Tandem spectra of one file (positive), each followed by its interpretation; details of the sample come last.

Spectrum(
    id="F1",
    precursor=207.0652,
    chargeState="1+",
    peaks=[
    (91.0543,9,"C7H7+"),
    (119.0492,38,"C8H7O+ (C3H4O3 lost)"),
    (147.0441,47,"C9H7O2+ (C2H4O2 lost)"),
    (157.0398,4),
    (175.0391,100,"C10H7O3+ (CH4O lost)"),
    (179.0703,4,"C10H11O3+ (CO lost)"),
    (192.0417,5),
    (207.0652,40,"C11H11O4+ (precursor)")
]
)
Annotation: Ion formula C11H11O4+; adduct and structure open. (p = 1.00). RT = 397 s

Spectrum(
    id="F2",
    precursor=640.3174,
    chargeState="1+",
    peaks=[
    (67.0543,3),
    (79.0543,4),
    (85.0284,2),
    (91.0390,3),
    (91.0540,2),
    (93.0700,8,"C7H9+"),
    (105.0700,2),
    (129.0701,2),
    (145.0498,2),
    (145.1012,2),
    (147.1169,11,"C11H15+"),
    (161.1325,3),
    (171.1169,12,"C13H15+"),
    (189.1274,7,"C13H17O+"),
    (207.1380,19,"C13H19O2+"),
    (281.1747,100,"C16H25O4+")
]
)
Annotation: Likely formula C28H46O15 ([M+NH4]+, ion C28H50NO15+). (p = 0.97). RT = 390 s

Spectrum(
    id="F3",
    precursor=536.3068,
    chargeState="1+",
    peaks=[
    (81.0700,30,"C6H9+"),
    (93.0700,27,"C7H9+"),
    (107.0856,31,"C8H11+"),
    (119.0857,21,"C9H11+"),
    (121.1012,55,"C9H13+"),
    (131.0856,26,"C10H11+"),
    (133.1013,21,"C10H13+"),
    (135.0805,33,"C9H11O+"),
    (139.1119,22,"C9H15O+"),
    (145.1013,35,"C11H13+"),
    (149.0963,49,"C10H13O+"),
    (153.0910,25,"C9H13O2+"),
    (167.1065,29,"C10H15O2+"),
    (171.1167,24,"C13H15+"),
    (201.1641,31,"C15H21+"),
    (211.1481,25,"C16H19+"),
    (227.1278,100,"C12H19O4+"),
    (229.1589,46,"C16H21O+"),
    (241.1436,83,"C13H21O4+"),
    (247.1697,45,"C16H23O2+"),
    (321.2059,48),
    (339.2160,27,"C19H31O5+")
]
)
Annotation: Likely formula C25H42O11 ([M+NH4]+, ion C25H46NO11+). (p = 0.97). RT = 395 s

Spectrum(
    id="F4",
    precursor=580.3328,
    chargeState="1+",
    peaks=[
    (69.0699,11,"C5H9+"),
    (81.0699,40,"C6H9+"),
    (97.0649,20,"C6H9O+"),
    (97.1012,9,"C7H13+"),
    (123.0807,17,"C8H11O+"),
    (125.0960,27,"C8H13O+"),
    (145.1013,10,"C11H13+"),
    (163.1121,27,"C11H15O+"),
    (165.0912,10,"C10H13O2+"),
    (181.1225,10,"C11H17O2+"),
    (189.1122,44,"C9H17O4+"),
    (191.1066,11,"C12H15O2+"),
    (193.1227,13,"C12H17O2+"),
    (227.1276,25,"C12H19O4+"),
    (273.1849,57,"C18H25O2+"),
    (275.0552,63,"C14H11O6+"),
    (291.1955,100,"C18H27O3+"),
    (325.1068,14),
    (351.0864,27),
    (365.2325,37),
    (383.1129,47),
    (383.2436,34,"C21H35O6+")
]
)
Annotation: Likely formula C27H46O12 ([M+NH4]+, ion C27H50NO12+). (p = 0.96). RT = 391 s

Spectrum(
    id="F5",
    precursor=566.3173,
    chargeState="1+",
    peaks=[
    (81.0698,18,"C6H9+"),
    (107.0855,10,"C8H11+"),
    (109.0647,19,"C7H9O+"),
    (111.0440,17,"C6H7O2+"),
    (123.0805,18,"C8H11O+"),
    (125.0596,13,"C7H9O2+"),
    (137.0961,34,"C9H13O+"),
    (143.0702,59,"C7H11O3+"),
    (147.0804,14,"C10H11O+"),
    (153.0910,27,"C9H13O2+"),
    (161.0811,35,"C7H13O4+"),
    (161.0961,12,"C11H13O+"),
    (165.0910,27,"C10H13O2+"),
    (181.0855,11,"C10H13O3+"),
    (199.0962,11,"C10H15O4+"),
    (199.1481,34,"C15H19+"),
    (217.1068,35,"C10H17O5+"),
    (217.1587,65,"C15H21O+"),
    (245.1537,100,"C16H21O2+"),
    (263.1640,43,"C16H23O3+"),
    (337.2013,46),
    (369.2274,22,"C20H33O6+")
]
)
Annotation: Likely formula C26H44O12 ([M+NH4]+, ion C26H48NO12+). (p = 0.99). RT = 394 s

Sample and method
Organism or sample type: Arabidopsis thaliana
Mass spectrometer: Q Exactive
Genotype: tt4-2 mutant
Project: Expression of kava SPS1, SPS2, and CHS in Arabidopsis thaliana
